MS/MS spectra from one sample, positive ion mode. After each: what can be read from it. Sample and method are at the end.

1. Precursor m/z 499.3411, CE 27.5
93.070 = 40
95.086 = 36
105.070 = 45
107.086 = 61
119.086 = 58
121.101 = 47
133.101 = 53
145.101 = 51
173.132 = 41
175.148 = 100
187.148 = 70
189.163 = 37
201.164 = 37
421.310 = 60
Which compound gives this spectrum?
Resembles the [M+H-H2O]+ spectrum of Asiatic Acid (CC1CCC2(C(=O)O)CCC3(C)C(=CCC4C5(C)CC(O)C(O)C(C)(CO)C5CCC43C)C2C1C, m/z 471.3469); the precursor differs by +CO. 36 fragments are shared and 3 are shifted. Ion formula C31H47O5+. The scaffold is a hypothesis.

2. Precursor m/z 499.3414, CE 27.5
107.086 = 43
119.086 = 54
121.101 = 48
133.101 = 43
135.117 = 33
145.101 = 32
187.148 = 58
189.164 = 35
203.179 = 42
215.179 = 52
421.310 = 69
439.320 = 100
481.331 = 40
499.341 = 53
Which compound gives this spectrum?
Ion formula C31H47O5+; adduct and structure open. Class: Prenol lipids. (p = 1.00).

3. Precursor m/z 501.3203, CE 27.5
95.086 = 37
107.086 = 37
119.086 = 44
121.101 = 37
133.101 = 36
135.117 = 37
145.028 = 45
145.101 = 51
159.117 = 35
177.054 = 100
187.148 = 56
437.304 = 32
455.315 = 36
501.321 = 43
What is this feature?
Likely formula C30H44O6 ([M+H]+, ion C30H45O6+). (p = 0.84).

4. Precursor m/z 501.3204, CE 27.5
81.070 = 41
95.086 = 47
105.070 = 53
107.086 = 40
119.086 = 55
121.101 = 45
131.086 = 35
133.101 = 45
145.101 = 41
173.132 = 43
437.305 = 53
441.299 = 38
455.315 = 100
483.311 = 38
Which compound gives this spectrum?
Likely formula C30H44O6 ([M+H]+, ion C30H45O6+). (p = 0.81).

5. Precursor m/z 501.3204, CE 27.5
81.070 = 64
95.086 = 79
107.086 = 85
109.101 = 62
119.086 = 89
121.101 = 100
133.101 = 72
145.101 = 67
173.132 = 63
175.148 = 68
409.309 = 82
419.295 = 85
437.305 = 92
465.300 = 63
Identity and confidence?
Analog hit: 9-acetyl-17-hydroxy-10,14-dimethyl-20-oxahexacyclo[11.9.0.0<2,10>.0<4,9>.0<14, 19>.0<19,21>]docosane | CC(=O)C12CCCCC1CC1C3CC4OC45CC(O)CCC5(C)C3CCC12C | [M+H-H2O]+ | delta +132.0423 | +C5H8O4. 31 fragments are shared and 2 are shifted. Ion formula C30H45O6+. The formula is firmer than the structure.

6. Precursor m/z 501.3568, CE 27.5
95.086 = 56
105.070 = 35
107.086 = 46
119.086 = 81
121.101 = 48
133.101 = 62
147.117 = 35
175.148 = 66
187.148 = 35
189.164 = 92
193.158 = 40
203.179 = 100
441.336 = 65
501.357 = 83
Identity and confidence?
Ion formula C31H49O5+; adduct and structure open. Class: Prenol lipids. (p = 1.00).

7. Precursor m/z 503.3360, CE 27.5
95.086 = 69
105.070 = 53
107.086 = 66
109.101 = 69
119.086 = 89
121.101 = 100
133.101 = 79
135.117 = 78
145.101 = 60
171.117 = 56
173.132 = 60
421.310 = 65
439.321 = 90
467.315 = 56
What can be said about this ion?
Likely formula C30H46O6 ([M+H]+, ion C30H47O6+). (p = 0.79).

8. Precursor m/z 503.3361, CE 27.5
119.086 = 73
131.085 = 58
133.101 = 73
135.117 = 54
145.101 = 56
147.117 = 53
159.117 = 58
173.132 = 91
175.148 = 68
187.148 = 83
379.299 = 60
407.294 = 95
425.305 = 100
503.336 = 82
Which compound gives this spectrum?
Ion formula C30H47O6+; adduct and structure open. (p = 0.99).

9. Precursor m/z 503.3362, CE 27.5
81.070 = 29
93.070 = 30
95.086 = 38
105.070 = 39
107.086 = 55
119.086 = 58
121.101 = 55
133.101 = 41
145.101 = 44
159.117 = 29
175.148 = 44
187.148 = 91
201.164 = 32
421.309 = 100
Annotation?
Likely formula C30H46O6 ([M+H]+, ion C30H47O6+). (p = 0.93).

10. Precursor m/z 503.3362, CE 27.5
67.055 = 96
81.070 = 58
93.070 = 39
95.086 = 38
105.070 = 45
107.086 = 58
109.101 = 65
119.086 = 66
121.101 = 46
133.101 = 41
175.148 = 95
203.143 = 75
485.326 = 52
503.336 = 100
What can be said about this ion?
Ion formula C30H47O6+; adduct and structure open. (p = 1.00).

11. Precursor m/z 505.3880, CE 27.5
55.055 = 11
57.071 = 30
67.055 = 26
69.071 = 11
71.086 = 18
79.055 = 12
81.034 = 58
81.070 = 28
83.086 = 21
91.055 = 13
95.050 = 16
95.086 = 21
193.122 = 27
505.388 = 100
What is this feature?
Ion formula C31H53O5+; adduct and structure open. (p = 0.97).

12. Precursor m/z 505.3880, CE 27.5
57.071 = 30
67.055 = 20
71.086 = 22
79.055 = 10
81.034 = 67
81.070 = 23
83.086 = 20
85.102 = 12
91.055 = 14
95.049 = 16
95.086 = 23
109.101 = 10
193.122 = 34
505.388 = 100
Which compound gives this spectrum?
Ion formula C31H53O5+; adduct and structure open. (p = 0.97).

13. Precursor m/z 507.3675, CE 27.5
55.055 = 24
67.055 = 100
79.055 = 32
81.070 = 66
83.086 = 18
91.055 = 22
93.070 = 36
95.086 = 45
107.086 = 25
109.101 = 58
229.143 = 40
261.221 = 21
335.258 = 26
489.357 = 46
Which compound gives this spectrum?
Ion formula C30H51O6+; adduct and structure open. (p = 0.99).

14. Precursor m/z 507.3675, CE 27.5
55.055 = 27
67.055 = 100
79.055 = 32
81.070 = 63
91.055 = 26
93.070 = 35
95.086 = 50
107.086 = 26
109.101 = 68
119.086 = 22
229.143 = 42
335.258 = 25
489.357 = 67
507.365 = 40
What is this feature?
Ion formula C30H51O6+; adduct and structure open. (p = 0.99).

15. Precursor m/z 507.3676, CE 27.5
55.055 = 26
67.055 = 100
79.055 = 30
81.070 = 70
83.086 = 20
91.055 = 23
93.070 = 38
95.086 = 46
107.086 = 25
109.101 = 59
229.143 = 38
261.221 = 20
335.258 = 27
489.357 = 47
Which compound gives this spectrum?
Ion formula C30H51O6+; adduct and structure open. (p = 0.99).

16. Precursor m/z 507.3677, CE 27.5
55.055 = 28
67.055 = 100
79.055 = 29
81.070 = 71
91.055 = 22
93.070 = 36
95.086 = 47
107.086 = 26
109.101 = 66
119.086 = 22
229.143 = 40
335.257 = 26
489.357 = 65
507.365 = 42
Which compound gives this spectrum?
Ion formula C30H51O6+; adduct and structure open. (p = 0.99).

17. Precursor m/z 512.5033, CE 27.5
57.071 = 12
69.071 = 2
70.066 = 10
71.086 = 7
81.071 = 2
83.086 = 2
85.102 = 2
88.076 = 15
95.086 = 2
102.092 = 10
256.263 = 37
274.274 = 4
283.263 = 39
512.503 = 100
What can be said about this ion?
Ion formula C32H66NO3+; adduct and structure open. (p = 0.99).

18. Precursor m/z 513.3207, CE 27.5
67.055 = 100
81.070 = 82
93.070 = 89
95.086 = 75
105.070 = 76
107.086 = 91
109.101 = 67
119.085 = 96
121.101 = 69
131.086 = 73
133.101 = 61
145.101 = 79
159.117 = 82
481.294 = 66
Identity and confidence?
Ion formula C31H45O6+; adduct and structure open. (p = 0.99).

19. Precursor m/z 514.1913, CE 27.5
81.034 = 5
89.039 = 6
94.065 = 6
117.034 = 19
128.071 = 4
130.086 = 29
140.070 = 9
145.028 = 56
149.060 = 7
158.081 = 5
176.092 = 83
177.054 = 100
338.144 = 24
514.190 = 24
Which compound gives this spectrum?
Ion formula C23H32NO12+; adduct and structure open. Class: Cinnamic acids and derivatives. (p = 0.96).

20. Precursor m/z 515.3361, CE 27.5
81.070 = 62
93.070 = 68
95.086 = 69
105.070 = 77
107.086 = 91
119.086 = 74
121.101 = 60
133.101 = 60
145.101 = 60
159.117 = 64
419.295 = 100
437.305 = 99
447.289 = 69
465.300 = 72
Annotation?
Ion formula C31H47O6+; adduct and structure open. (p = 0.99).

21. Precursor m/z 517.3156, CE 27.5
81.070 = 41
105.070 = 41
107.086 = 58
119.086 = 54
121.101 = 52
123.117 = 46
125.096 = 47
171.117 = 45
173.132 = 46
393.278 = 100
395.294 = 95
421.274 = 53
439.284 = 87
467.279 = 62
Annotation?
Ion formula C30H45O7+; adduct and structure open. (p = 0.99).

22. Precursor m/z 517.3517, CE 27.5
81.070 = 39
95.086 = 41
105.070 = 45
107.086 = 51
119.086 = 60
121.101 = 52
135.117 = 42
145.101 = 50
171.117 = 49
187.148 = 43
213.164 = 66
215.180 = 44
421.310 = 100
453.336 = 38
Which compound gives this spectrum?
Ion formula C31H49O6+; adduct and structure open. (p = 1.00).

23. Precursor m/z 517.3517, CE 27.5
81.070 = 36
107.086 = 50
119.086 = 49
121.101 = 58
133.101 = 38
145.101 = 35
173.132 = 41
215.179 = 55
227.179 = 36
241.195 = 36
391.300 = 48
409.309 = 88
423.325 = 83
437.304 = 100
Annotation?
Ion formula C31H49O6+; adduct and structure open. (p = 0.99).

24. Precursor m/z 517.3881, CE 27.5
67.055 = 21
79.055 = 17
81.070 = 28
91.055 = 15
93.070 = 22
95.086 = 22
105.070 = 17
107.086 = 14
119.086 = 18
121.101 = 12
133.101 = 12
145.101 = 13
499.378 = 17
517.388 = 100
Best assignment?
Ion formula C32H53O5+; adduct and structure open. (p = 0.98).

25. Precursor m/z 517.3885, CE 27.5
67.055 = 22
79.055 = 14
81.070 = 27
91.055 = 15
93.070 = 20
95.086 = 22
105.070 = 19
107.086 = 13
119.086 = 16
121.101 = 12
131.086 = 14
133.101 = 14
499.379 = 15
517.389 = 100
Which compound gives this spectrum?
Ion formula C32H53O5+; adduct and structure open. (p = 0.98).

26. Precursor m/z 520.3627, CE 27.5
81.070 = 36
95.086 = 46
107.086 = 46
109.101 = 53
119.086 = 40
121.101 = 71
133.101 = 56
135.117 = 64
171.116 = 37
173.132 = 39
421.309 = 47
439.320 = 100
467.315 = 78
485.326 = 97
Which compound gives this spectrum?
Ion formula C30H50NO6+; adduct and structure open. Class: Prenol lipids. (p = 1.00).

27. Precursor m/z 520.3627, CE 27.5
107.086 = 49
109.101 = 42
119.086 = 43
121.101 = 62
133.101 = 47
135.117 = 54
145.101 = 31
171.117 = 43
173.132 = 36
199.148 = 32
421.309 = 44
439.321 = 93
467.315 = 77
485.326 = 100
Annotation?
Ion formula C30H50NO6+; adduct and structure open. Class: Prenol lipids. (p = 1.00).

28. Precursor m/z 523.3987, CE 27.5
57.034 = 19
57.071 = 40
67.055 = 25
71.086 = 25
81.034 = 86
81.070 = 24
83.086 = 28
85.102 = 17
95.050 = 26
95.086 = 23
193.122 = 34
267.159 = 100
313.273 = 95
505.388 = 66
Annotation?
Likely formula C31H54O6 ([M+H]+, ion C31H55O6+). (p = 0.82).

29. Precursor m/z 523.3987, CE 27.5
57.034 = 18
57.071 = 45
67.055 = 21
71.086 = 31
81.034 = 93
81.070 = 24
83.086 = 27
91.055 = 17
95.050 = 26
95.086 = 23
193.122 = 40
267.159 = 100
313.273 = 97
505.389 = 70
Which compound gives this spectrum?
Likely formula C31H54O6 ([M+H]+, ion C31H55O6+). (p = 0.82).

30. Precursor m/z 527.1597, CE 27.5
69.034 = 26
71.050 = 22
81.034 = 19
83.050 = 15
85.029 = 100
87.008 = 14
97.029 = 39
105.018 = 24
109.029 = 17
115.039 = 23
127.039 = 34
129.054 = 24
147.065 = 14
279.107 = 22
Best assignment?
Ion formula probably C20H31O16+. (p = 0.78).

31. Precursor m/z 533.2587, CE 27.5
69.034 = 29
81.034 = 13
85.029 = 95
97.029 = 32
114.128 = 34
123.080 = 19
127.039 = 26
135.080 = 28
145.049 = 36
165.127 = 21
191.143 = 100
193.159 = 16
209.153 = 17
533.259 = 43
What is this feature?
Ion formula C25H41O12+; adduct and structure open. (p = 0.98).

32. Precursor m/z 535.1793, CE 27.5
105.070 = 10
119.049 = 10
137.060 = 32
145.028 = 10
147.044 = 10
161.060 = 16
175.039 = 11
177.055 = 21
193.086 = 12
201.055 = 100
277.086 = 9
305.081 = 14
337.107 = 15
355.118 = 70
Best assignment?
Likely formula C26H30O12 ([M+H]+, ion C26H31O12+). (p = 0.96).

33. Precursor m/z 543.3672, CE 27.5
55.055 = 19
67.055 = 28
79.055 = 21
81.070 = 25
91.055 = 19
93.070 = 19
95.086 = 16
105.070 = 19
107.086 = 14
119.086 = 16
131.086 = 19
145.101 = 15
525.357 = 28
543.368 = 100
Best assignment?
Ion formula C33H51O6+; adduct and structure open. (p = 0.98).

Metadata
Species named by the depositors: Ziziphus jujuba
Instrument: Q Exactive
Title: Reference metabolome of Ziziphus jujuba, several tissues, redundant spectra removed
